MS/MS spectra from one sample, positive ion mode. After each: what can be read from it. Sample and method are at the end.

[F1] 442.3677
strong (>30%): 149.0958 [C10H13O+] 442.3683 [C29H48NO2+ (precursor)]
medium (5-30%): 95.0856 [C7H11+] 107.0856 [C8H11+] 109.1012 [C8H13+] 121.1015 [C9H13+] 165.0911 [C10H13O2+] 232.9269 384.3249 [C26H42NO+ (C3H6O lost)] 424.3575 [C29H46NO+ (H2O lost)]
weak (<5%): 69.0703 [C5H9+] 81.0698 [C6H9+] 123.1171 [C9H15+] 211.1541 256.0193 287.7150 360.3251 [C24H42NO+ (C5H6O lost)] 425.3398 [C29H45O2+ (NH3 lost)]
Result: Best ion formula, uncertain: C29H48NO2+. Estimated probability 0.78. Retention time: 6.5 min.
Candidates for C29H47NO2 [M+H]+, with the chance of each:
  CC1CCC2(C)CCC3(C)C(=CC(=O)C4C5(C)CCC(O)C(C)(N)C5CCC43C)C2C1C: 0.12
  not listed: 0.88

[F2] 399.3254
strong (>30%): 95.0855 [C7H11+] 135.1168 [C10H15+] 161.1331 [C12H17+] 399.3259 [C27H43O2+ (precursor)]
medium (5-30%): 81.0701 [C6H9+] 107.0857 [C8H11+] 109.1012 [C8H13+] 121.1012 [C9H13+] 133.1012 [C10H13+] 147.1170 [C11H15+] 149.1322 [C11H17+] 175.1485 [C13H19+] 189.1635 [C14H21+] 203.1812 215.1797 [C16H23+] 257.2268 [C19H29+] 317.2478 [C21H33O2+ (C6H10 lost)] 381.3153 [C27H41O+ (H2O lost)]
Result: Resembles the [M+H-2H2O]+ spectrum of ChenoDeoxyCholic acid (CC(CCC(=O)O)C1CCC2C3C(O)CC4CC(O)CCC4(C)C3CCC12C, m/z 357.2788); the precursor differs by +C3H6. That gives C27H43O2+. Treat the relationship as a lead only. Retention time: 6.6 min.

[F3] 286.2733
strong (>30%): 62.0605 [C2H8NO+]
medium (5-30%): 76.9193 171.9573 205.9767 240.9107 269.2468 [C17H33O2+ (NH3 lost)]
Result: NAE 15:0, C17H35NO2, [M+H]+; N-acylethanolamine by its class-specific fragments. Retention time: 6.8 min.

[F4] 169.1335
strong (>30%): 72.0447 [C3H6NO+ (C6H11N lost)] 89.0710 [C3H9N2O+ (C6H8 lost)]
medium (5-30%): 83.0857 [C6H11+ (C3H6N2O lost)]
weak (<5%): 55.0548 [C4H7+] 59.0609 60.0449 130.0613 147.9442
Result: Ion formula C9H17N2O+; adduct and structure open. Estimated probability 0.99. Retention time: 9.2 min.

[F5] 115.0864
strong (>30%): 59.0608 [C2H7N2+ (C3H4O lost)] 73.0763 [C3H9N2+ (C2H2O lost)]
medium (5-30%): 56.0499 [C3H6N+ (C2H5NO lost)] 60.0448 [C2H6NO+ (C3H5N lost)] 70.0655 [C4H8N+ (CH3NO lost)] 72.0810 [C4H10N+ (HNCO lost)] 74.0602 [C3H8NO+ (C2H3N lost)] 74.0967 115.0865 [C5H11N2O+ (precursor)]
Result: C5H11N2O+; most likely C5H10N2O as [M+H]+. No structure assigned. Estimated probability 0.89. Retention time: 9.4 min.
Candidates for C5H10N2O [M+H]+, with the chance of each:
  N-(1-aminopropylidene)acetamide, CCC(N)=NC(C)=O: 0.08
  N-ethanimidoyl-N-methylacetamide, CC(=N)N(C)C(C)=O: 0.05
  not listed: 0.87

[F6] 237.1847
strong (>30%): 95.0855 [C7H11+] 109.1012 [C8H13+] 121.1012 [C9H13+] 237.1847 [C15H25O2+ (precursor)]
medium (5-30%): 67.0546 [C5H7+] 81.0700 [C6H9+] 97.1008 [C7H13+] 123.1168 [C9H15+] 135.1173 [C10H15+] 137.1325 [C10H17+] 172.9771 177.1645 [C13H21+ (C2H4O2 lost)] 190.9881 201.1636 [C15H21+ (2 H2O lost)] 218.1610
weak (<5%): 83.0855 [C6H11+] 118.9228 219.1741 [C15H23O+ (H2O lost)]
Result: Ion formula C15H25O2+; adduct and structure open. Estimated probability 1.00. Retention time: 6.4 min.

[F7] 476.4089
strong (>30%): 109.1011 [C8H13+] 123.1167 [C9H15+] 251.0453 307.1087 363.1718 364.1747
medium (5-30%): 57.0703 [C4H9+] 69.0702 [C5H9+] 81.0701 [C6H9+] 95.0854 [C7H11+] 107.0854 [C8H11+] 121.1013 [C9H13+] 133.1009 [C10H13+] 135.1173 [C10H15+] 159.1166 [C12H15+] 165.0908 [C10H13O2+] 169.1228 [C10H17O2+] 308.1138
Result: C30H54NO3+; most likely C30H50O3 as [M+NH4]+. No structure assigned. Likely class: Prenol lipids. Estimated probability 0.92. Retention time: 7.8 min.

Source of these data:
Source: Rattus norvegicus
MS platform: maXis
Material: feces
Method: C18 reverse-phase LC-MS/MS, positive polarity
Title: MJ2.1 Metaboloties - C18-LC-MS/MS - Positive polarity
Keywords: MJ2.1 metabolites
